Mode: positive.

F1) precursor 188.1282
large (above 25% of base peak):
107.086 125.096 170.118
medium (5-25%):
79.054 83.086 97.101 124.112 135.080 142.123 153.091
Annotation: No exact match. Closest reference: Azelaic acid, O=C(O)CCCCCCCC(=O)O ([M+H]+ 189.1121), shifted by -0.9840 (+HN -O). Formula C9H17NO3, [M+H]+. The formula is firmer than the structure. RT 2.9 min. Energy setting: 30.
Peaks:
  79.054: C6H7+
  83.086: C6H11+
  97.101: C7H13+ loss of C2H5NO3
  107.086: C8H11+ loss of CH7NO3
  124.112: C8H14N+ loss of CH2O2 + H2O
  125.096: C8H13O+ loss of CH5NO2
  135.080: C9H11O+ loss of 2 H2O + NH3
  142.123: C8H16NO+ loss of CH2O2
  153.091: C9H13O2+ loss of H2O + NH3
  170.118: C9H16NO2+ loss of H2O

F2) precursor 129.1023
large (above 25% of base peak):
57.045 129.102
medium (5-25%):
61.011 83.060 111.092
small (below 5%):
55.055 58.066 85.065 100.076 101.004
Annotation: Composition C6H13N2O+; not identified further. (p = 0.99). RT 2.9 min. Energy setting: 30.
Peaks:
  55.055: C4H7+ loss of C2H6N2O
  57.045: C2H5N2+ loss of C4H8O
  58.066: C3H8N+ loss of C3H5NO
  83.060: C4H7N2+ loss of C2H6O
  100.076: C5H10NO+ loss of CH3N
  111.092: C6H11N2+ loss of H2O
  129.102: C6H13N2O+ precursor

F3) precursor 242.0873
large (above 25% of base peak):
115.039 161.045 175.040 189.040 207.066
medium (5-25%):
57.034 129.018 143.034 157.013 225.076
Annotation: Likely formula C7H12O8 ([M+NH4]+, ion C7H16NO8+). (p = 0.99). RT 2.9 min. Energy setting: 30.
Peaks:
  57.034: C3H5O+
  115.039: C5H7O3+
  129.018: C5H5O4+
  143.034: C6H7O4+ loss of CH9NO4
  157.013: C6H5O5+ loss of CH11NO3
  161.045: C6H9O5+ loss of CH7NO3
  189.040: C7H9O6+ loss of 2 H2O + NH3
Ranked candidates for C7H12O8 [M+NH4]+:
  2,3,4-trihydroxy-5-methoxyhexanedioic acid, COC(C(=O)O)C(O)C(O)C(O)C(=O)O (in silico) (8%)
  2,3,5-trihydroxy-4-methoxyhexanedioic acid, COC(C(O)C(=O)O)C(O)C(O)C(=O)O (7%)
  3,4,5,6-tetrahydroxy-3-methoxyoxane-2-carboxylic acid, COC1(O)C(C(=O)O)OC(O)C(O)C1O (5%)
  other (80%)

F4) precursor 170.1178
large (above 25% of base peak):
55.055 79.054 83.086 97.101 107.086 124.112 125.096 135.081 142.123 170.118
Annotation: Composition C9H16NO2+; not identified further. (p = 1.00). RT 2.9 min. Energy setting: 30.
Peaks:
  55.055: C4H7+
  79.054: C6H7+ loss of C3H9NO2
  83.086: C6H11+ loss of C3H5NO2
  97.101: C7H13+ loss of C2H3NO2
  107.086: C8H11+ loss of CH5NO2
  124.112: C8H14N+ loss of CH2O2
  125.096: C8H13O+ loss of CH3NO
  135.081: C9H11O+ loss of H2O + NH3
  142.123: C8H16NO+ loss of CO
  170.118: C9H16NO2+ precursor

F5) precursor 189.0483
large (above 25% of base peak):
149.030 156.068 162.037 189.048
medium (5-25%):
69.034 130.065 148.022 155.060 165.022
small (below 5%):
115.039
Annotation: Composition C10H9N2S+; not identified further. (p = 1.00). RT 2.9 min. Energy setting: 30.
Peaks:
  130.065: C9H8N+ loss of CHNS
  148.022: C8H6NS+ loss of C2H3N
  149.030: C8H7NS+•
  155.060: C10H7N2+ loss of H2S
  156.068: C10H8N2+•
  162.037: C9H8NS+ loss of HCN
  189.048: C10H9N2S+ precursor

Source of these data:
Sample origin: Arabidopsis thaliana
Instrument: Thermo Q Exactive HF hybrid Orbitrap
Material: plant tissue
Method: HILIC amide, positive mode
Dataset: Arabidopsis Nit1 knockout metabolomics
